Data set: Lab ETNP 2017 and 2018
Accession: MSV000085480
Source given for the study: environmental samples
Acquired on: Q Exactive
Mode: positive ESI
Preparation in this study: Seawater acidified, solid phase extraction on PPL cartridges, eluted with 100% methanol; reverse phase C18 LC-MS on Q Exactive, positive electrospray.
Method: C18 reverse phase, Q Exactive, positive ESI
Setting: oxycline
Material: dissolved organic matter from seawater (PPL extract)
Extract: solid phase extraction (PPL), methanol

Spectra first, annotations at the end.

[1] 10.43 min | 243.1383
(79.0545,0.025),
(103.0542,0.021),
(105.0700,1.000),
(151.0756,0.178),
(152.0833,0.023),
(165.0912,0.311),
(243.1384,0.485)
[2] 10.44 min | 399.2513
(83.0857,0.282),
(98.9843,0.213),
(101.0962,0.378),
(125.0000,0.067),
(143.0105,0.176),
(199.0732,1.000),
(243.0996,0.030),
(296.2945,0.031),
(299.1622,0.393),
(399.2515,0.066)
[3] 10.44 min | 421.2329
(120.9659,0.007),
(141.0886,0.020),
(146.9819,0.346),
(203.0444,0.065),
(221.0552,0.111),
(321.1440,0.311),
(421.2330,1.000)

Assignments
1 (243.1383): The ion is C16H19O2+. May be an in-source fragment. Confidence 1.00.
2 (399.2513): Putatively Tri(butoxyethyl)phosphate (C18H39O7P, [M+H]+): CCCCOCCOP(=O)(OCCOCCCC)OCCOCCCC
3 (421.2329): Likely formula C18H39O7P ([M+Na]+, ion C18H39NaO7P+).
Candidates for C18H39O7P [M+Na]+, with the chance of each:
  17% Tri(butoxyethyl)phosphate, CCCCOCCOP(=O)(OCCOCCCC)OCCOCCCC
  83% none of these
